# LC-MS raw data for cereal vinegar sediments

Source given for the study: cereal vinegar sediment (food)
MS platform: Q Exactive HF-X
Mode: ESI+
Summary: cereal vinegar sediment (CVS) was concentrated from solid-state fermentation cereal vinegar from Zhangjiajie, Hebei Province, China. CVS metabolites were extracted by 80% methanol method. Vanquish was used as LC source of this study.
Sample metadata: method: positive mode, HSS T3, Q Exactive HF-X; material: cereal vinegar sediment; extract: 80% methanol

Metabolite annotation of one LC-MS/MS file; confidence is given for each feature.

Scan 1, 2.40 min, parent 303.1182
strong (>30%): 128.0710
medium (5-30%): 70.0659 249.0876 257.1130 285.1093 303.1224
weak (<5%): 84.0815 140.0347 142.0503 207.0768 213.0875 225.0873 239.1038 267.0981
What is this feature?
The ion is C12H19N2O7+. Likely class: Carboxylic acids and derivatives.

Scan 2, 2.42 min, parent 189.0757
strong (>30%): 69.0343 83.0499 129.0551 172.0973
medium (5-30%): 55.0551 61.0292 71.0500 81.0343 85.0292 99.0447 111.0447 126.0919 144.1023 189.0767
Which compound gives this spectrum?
The ion is C8H13O5+.

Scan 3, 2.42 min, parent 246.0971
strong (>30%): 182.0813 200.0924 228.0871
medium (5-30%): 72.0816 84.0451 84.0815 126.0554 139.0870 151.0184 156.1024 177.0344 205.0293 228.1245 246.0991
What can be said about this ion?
Fragments: 228.0871 C10H14NO5+, 200.0924 C9H14NO4+, 182.0813 C9H12NO3+, 72.0816 C4H10N+. C10H16NO6+; most likely C10H15NO6 as [M+H]+. No structure assigned. Likely class: Carboxylic acids and derivatives.

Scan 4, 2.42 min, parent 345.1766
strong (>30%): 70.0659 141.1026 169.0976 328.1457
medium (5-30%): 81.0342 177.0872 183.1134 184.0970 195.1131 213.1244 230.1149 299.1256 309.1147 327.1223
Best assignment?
Peaks explained: 169.0976 C8H13N2O2+, 141.1026 C7H13N2O+, 70.0659 C4H8N+. C14H25N4O6+; most likely C14H24N4O6 as [M+H]+. No structure assigned. Likely class: Polypeptides.
Chance of each structure for C14H24N4O6 [M+H]+: CC(NC(=O)C1CCCN1)C(=O)NC(C(=O)NCC(=O)O)C(C)O (in silico) (19%); CC(NC(=O)C(CO)NC(=O)C(C)NC(=O)C1CCCN1)C(=O)O (11%); other (70%)

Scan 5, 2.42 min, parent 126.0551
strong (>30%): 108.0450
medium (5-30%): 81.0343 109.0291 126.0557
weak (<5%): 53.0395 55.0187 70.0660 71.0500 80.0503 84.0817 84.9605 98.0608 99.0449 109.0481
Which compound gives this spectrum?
The ion is C6H8NO2+. Likely class: Phenols.

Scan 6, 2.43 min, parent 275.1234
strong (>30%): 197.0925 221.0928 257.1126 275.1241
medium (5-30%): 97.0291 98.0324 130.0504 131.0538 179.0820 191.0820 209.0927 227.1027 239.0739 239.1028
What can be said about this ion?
Fragment formulas: 239.1028 C11H15N2O4+, 221.0928 C11H13N2O3+, 197.0925 C9H13N2O3+. C11H19N2O6+; most likely C11H18N2O6 as [M+H]+. No structure assigned.

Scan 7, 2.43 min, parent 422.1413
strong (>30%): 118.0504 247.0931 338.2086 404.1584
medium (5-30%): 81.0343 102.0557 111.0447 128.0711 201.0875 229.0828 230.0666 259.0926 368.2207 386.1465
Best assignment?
C15H24N3O11+; most likely C15H23N3O11 as [M+H]+. No structure assigned.

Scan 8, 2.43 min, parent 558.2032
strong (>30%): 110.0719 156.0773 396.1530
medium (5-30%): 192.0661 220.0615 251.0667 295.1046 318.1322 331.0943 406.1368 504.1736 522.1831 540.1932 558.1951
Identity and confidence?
Formula only (level 4): C24H25F2N9O5, [M+H]+.

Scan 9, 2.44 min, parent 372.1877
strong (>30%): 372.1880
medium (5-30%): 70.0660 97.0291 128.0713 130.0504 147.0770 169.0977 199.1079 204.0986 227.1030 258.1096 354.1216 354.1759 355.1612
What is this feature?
C15H26N5O6+; most likely C15H25N5O6 as [M+H]+. No structure assigned.

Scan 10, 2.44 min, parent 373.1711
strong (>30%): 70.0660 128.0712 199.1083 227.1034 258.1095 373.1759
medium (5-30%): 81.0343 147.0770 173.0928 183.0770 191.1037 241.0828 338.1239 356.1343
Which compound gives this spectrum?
Fragment formulas: 258.1095 C10H16N3O5+, 227.1034 C10H15N2O4+, 199.1083 C9H15N2O3+, 147.0770 C5H11N2O3+, 128.0712 C6H10NO2+, 70.0660 C4H8N+. C15H25N4O7+; most likely C15H24N4O7 as [M+H]+. No structure assigned.

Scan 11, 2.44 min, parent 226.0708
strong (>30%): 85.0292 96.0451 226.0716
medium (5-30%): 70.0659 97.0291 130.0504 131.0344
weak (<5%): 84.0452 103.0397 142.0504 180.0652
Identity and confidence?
The ion is C10H12NO5+.

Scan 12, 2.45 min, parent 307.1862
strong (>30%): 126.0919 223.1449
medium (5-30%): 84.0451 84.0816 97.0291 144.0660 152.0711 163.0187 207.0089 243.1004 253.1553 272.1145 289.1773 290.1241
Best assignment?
Assigned ions: 253.1553 C13H21N2O3+, 223.1449 C12H19N2O2+, 152.0711 C8H10NO2+, 126.0919 C7H12NO+, 97.0291 C5H5O2+, 84.0816 C5H10N+. C13H27N2O6+; most likely C13H26N2O6 as [M+H]+. No structure assigned.

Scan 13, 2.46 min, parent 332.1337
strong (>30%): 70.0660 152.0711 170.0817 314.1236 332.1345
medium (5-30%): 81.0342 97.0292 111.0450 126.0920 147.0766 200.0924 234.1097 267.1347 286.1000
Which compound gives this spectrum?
The ion is C14H22NO8+.

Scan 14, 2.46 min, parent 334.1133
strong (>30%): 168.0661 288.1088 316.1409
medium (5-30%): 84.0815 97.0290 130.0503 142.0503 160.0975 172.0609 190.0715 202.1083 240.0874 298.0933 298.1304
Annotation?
Fragments: 288.1088 C12H18NO7+, 190.0715 C7H12NO5+, 168.0661 C8H10NO3+. The ion is C13H20NO9+.

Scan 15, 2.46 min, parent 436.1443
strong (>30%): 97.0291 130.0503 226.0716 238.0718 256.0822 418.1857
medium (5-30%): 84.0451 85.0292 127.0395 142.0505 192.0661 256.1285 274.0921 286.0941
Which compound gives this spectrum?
The ion is C17H26NO12+.

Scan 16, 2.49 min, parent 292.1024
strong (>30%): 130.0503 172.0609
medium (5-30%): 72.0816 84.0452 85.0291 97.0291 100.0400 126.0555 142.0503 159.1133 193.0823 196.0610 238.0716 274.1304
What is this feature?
The ion is C11H18NO8+.

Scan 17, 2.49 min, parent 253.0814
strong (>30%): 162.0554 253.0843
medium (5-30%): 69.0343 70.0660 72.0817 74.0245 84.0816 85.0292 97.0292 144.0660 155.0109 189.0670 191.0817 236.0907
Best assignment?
Peaks explained: 191.0817 C10H11N2O2+, 162.0554 C9H8NO2+, 97.0292 C5H5O2+, 85.0292 C4H5O2+, 84.0816 C5H10N+, 74.0245 C2H4NO2+. The ion is C11H13N2O5+.

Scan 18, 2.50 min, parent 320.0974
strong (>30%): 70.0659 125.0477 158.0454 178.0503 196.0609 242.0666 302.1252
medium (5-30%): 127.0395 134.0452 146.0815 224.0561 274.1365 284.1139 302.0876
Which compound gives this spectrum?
Best ion formula, uncertain: C12H18NO9+.

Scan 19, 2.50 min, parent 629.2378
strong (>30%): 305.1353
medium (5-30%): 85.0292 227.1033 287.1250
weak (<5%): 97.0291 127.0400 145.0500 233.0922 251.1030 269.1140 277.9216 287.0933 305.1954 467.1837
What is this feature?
Peaks explained: 305.1353 C12H21N2O7+, 287.1250 C12H19N2O6+. The ion is C24H41N2O17+.

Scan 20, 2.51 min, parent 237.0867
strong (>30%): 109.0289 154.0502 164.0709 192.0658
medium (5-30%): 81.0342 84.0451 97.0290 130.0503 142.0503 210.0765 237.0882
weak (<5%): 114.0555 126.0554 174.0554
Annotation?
Assigned ions: 192.0658 C10H10NO3+, 164.0709 C9H10NO2+, 154.0502 C7H8NO3+, 109.0289 C6H5O2+, 97.0290 C5H5O2+, 81.0342 C5H5O+. The ion is C11H13N2O4+.

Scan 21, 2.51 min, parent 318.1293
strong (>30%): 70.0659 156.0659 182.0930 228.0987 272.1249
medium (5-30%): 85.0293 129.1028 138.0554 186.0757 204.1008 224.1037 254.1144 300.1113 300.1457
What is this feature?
C12H20N3O7+; most likely C12H19N3O7 as [M+H]+. No structure assigned.

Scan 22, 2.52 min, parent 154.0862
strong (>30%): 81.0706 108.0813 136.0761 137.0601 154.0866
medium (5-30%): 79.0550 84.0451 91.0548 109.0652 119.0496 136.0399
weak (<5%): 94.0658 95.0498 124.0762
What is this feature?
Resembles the [M+H]+ spectrum of Terrein (CC=CC1=CC(=O)C(O)C1O, m/z 155.0703); the precursor differs by +HN -O. So [M+H]+ of C8H11NO2. The scaffold is a hypothesis.

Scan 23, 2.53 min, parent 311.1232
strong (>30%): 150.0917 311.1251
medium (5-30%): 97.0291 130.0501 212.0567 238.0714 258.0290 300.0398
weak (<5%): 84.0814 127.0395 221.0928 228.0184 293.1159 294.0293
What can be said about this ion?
C14H19N2O6+; most likely C14H18N2O6 as [M+H]+. No structure assigned. Likely class: Carboxylic acids and derivatives.

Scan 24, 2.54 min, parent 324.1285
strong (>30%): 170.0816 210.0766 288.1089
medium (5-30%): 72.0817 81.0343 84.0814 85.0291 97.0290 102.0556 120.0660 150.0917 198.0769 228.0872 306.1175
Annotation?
C12H22NO9+; most likely C12H21NO9 as [M+H]+. No structure assigned.

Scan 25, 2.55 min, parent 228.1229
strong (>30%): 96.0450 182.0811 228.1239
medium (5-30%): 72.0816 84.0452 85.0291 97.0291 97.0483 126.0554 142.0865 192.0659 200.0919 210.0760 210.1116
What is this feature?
The ion is C11H18NO4+.

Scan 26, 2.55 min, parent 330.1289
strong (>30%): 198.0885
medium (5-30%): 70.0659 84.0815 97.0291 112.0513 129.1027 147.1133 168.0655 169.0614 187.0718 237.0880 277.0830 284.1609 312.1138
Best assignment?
C13H20N3O7+; most likely C13H19N3O7 as [M+H]+. No structure assigned.

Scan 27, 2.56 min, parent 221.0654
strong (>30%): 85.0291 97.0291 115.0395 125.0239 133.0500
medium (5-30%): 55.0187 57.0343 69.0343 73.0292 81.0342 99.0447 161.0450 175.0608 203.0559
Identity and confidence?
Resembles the [M+H]+ spectrum of Glucono-1,5-lactone (O=C1OC(CO)C(O)C(O)C1O, m/z 179.0550); the precursor differs by +C2H2O. Formula C8H12O7, [M+H]+. The link is tentative.

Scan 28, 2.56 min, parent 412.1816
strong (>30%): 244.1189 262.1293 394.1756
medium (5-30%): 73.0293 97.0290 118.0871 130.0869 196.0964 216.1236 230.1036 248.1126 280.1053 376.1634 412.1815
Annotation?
C16H30NO11+; most likely C16H29NO11 as [M+H]+. No structure assigned. Likely class: Carboxylic acids and derivatives.

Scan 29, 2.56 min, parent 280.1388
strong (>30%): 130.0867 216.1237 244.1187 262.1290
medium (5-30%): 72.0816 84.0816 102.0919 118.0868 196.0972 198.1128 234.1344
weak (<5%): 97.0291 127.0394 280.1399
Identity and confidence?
Fragment formulas: 262.1290 C11H20NO6+, 216.1237 C10H18NO4+, 130.0867 C6H12NO2+. C11H22NO7+; most likely C11H21NO7 as [M+H]+. No structure assigned. Likely class: Carboxylic acids and derivatives.
Chance of each structure for C11H21NO7 [M+H]+: N-(1-Deoxy-1-fructosyl)valine, CC(C)C(NCC1(O)OC(CO)C(O)C1O)C(=O)O (16%); CC(C)C(NCC(=O)C(O)C(O)C(O)CO)C(=O)O (8%); N-(1-deoxy-fructopyranos-1-yl)-valine betaine, CC(C)C(NCC1(O)OCC(O)C(O)C1O)C(=O)O (7%); other (69%)

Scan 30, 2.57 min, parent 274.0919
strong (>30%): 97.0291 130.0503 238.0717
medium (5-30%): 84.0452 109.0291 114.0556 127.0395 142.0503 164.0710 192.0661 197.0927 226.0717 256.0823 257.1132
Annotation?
The ion is C11H16NO7+. Likely class: Carboxylic acids and derivatives.
Chance of each structure for C11H17NO8 [M+H-H2O]+: N-Fructosyl pyroglutamate, O=C(O)C1CCC(=O)N1CC1(O)OC(CO)C(O)C1O (12%); O=C(O)C1CCC(=O)N1CC1(O)OCC(O)C(O)C1O (7%); O=C(CN1C(=O)CCC1C(=O)O)C(O)C(O)C(O)CO (4%); other (77%)
